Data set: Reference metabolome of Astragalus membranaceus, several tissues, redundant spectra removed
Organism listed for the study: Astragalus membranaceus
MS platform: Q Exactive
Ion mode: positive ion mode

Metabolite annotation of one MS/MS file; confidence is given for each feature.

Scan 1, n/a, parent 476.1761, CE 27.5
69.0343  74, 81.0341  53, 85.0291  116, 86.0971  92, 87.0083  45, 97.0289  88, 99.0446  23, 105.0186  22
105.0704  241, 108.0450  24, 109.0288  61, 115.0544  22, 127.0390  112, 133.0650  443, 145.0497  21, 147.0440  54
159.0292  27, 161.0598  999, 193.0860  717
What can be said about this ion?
Ion formula C20H30NO12+; adduct and structure open. Class: Organooxygen compounds.
Peaks:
69.0343 C4H5O+
81.0341 C5H5O+
85.0291 C4H5O2+
87.0083 C3H3O3+
97.0289 C5H5O2+
105.0704 C8H9+
109.0288 C6H5O2+
127.0390 C6H7O3+
133.0650 C9H9O+
147.0440 C9H7O2+
161.0598 C10H9O2+
193.0860 C11H13O3+

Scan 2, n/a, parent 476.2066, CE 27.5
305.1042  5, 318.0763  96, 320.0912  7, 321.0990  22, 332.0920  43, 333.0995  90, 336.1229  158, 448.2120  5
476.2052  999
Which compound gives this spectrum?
Ion formula probably C28H30NO6+.
Peaks:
318.0763 C19H12NO4+
320.0912 C19H14NO4+
321.0990 C19H15NO4+•
332.0920 C20H14NO4+
333.0995 C20H15NO4+•
336.1229 C20H18NO4+
476.2052 C28H30NO6+ (precursor)

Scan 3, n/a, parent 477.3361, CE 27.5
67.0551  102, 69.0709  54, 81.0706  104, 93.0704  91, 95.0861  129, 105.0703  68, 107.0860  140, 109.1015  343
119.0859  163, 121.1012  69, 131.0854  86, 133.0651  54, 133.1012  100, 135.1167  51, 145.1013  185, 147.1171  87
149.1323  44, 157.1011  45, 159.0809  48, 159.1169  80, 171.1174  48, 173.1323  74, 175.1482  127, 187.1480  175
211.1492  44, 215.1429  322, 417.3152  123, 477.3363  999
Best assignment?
Ion formula probably C32H45O3+.
Peaks:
67.0551 C5H7+
69.0709 C5H9+
81.0706 C6H9+
93.0704 C7H9+
95.0861 C7H11+
105.0703 C8H9+
107.0860 C8H11+
109.1015 C8H13+
119.0859 C9H11+
121.1012 C9H13+
131.0854 C10H11+
133.0651 C9H9O+
133.1012 C10H13+
135.1167 C10H15+
145.1013 C11H13+
147.1171 C11H15+
149.1323 C11H17+
157.1011 C12H13+
159.0809 C11H11O+
159.1169 C12H15+
171.1174 C13H15+
173.1323 C13H17+
175.1482 C13H19+
187.1480 C14H19+
211.1492 C16H19+
215.1429 C15H19O+
417.3152 C30H41O+ (loss of C2H4O2)
477.3363 C32H45O3+ (precursor)

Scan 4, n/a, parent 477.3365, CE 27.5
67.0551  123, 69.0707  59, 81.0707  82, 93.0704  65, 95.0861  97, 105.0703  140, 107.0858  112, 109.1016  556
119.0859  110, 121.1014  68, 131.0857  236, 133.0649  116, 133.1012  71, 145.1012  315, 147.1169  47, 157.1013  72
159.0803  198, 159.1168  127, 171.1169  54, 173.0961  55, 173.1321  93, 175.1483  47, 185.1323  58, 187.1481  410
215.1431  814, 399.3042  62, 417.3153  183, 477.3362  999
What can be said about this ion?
Ion formula probably C32H45O3+.
Peaks:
67.0551 C5H7+
69.0707 C5H9+
81.0707 C6H9+
93.0704 C7H9+
95.0861 C7H11+
105.0703 C8H9+
107.0858 C8H11+
109.1016 C8H13+
119.0859 C9H11+
121.1014 C9H13+
131.0857 C10H11+
133.0649 C9H9O+
133.1012 C10H13+
145.1012 C11H13+
147.1169 C11H15+
157.1013 C12H13+
159.0803 C11H11O+
159.1168 C12H15+
171.1169 C13H15+
173.0961 C12H13O+
173.1321 C13H17+
175.1483 C13H19+
185.1323 C14H17+
187.1481 C14H19+
215.1431 C15H19O+
399.3042 C30H39+ (loss of C2H6O3)
417.3153 C30H41O+ (loss of C2H4O2)
477.3362 C32H45O3+ (precursor)

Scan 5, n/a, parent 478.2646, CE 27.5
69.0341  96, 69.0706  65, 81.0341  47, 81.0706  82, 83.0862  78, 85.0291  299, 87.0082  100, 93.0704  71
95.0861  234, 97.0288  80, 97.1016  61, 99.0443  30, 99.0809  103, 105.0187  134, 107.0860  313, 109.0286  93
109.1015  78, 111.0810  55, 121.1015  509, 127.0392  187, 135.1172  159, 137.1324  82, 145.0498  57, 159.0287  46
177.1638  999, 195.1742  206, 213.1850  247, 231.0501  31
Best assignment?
C22H40NO10+; most likely C22H36O10 as [M+NH4]+. No structure assigned.
Peaks:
69.0341 C4H5O+
69.0706 C5H9+
81.0341 C5H5O+
81.0706 C6H9+
83.0862 C6H11+
85.0291 C4H5O2+
87.0082 C3H3O3+
93.0704 C7H9+
95.0861 C7H11+
97.0288 C5H5O2+
97.1016 C7H13+
99.0809 C6H11O+
105.0187 C3H5O4+
107.0860 C8H11+
109.0286 C6H5O2+
109.1015 C8H13+
111.0810 C7H11O+
121.1015 C9H13+
127.0392 C6H7O3+
135.1172 C10H15+
137.1324 C10H17+
145.0498 C6H9O4+
159.0287 C6H7O5+
177.1638 C13H21+
195.1742 C13H23O+
213.1850 C13H25O2+
